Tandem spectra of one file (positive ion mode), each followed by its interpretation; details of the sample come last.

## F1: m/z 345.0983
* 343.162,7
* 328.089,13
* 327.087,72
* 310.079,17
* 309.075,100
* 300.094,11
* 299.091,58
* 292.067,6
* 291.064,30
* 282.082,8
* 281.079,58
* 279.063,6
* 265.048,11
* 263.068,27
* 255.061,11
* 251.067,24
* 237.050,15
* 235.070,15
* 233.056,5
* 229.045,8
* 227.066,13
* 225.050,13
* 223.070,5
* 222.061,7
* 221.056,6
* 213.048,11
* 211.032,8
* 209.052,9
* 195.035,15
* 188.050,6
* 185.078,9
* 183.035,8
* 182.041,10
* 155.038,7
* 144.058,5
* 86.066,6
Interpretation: Ion C18H17O7+, likely [M+H]+ of C18H16O7; structure open. tR 3.1 min.

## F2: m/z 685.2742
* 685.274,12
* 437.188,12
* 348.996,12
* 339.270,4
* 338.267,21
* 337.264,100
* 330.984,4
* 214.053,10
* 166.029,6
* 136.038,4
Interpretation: Main product ions: 214.053 C6H10F2NO5+, 136.038 C5H5F3N+. Best formula C36H39F3N2O8 as [M+H]+; not identified further. tR 4.5 min.

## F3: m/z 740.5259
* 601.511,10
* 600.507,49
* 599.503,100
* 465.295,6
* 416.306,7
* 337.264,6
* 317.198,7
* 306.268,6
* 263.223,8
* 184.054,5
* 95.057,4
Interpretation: Fragments: 599.503 C39H67O4+, 263.223 C14H31O4+. PE 36:4, C41H74NO8P, [M+H]+; phosphatidylethanolamine by its class-specific fragments. Only the total of carbons and double bonds is known. tR 6.0 min.

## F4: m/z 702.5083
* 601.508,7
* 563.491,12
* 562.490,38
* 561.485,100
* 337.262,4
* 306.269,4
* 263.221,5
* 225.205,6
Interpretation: Main product ions: 561.485 C36H65O4+, 263.221 C14H31O4+. phosphatidylethanolamine; PE 33:2; C38H72NO8P; [M+H]+. tR 6.4 min.

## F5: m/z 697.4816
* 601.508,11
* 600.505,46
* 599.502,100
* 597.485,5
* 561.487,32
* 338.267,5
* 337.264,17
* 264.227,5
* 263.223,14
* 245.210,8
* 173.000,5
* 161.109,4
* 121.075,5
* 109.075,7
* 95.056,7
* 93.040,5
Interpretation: Fragments: 599.502 C39H67O4+, 561.487 C36H65O4+, 263.223 C14H31O4+. Ion C39H70O8P+, likely [M+H]+ of C39H69O8P; structure open. Class: Glycerophospholipids. tR 6.5 min.

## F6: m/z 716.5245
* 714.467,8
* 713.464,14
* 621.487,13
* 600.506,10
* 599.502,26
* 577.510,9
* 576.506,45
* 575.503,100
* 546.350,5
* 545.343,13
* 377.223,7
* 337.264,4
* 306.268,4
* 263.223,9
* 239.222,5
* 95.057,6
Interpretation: Main product ions: 621.487 C34H70O7P+, 575.503 C37H67O4+. Level 3: PE 34:2 | C39H74NO8P | [M+H]+. tR 6.7 min.

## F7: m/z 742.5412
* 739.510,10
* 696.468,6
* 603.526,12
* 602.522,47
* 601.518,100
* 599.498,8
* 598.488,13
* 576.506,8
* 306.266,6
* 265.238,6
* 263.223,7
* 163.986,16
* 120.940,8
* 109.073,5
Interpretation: Peaks explained: 601.518 C39H69O4+, 263.223 C14H31O4+. Fragments are those of a phosphatidylethanolamine. Mass fits PE 36:3, C41H76NO8P, as [M+H]+. tR 7.0 min.

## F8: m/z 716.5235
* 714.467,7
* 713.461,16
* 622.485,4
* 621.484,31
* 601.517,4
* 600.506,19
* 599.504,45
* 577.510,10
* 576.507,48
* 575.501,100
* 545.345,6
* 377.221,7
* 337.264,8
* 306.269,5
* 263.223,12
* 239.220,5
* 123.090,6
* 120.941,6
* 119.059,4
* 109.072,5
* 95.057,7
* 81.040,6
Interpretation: Main product ions: 621.484 C34H70O7P+, 575.501 C37H67O4+. Level 3: PE 34:2 | C39H74NO8P | [M+H]+. Only the total of carbons and double bonds is known. tR 7.4 min.

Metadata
Organism: Coprinellus micaceus
Acquired on: impact HD
Sample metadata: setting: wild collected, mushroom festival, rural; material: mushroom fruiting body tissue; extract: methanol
Dataset: Mount Pisgah Mushrooms 2019 Samples
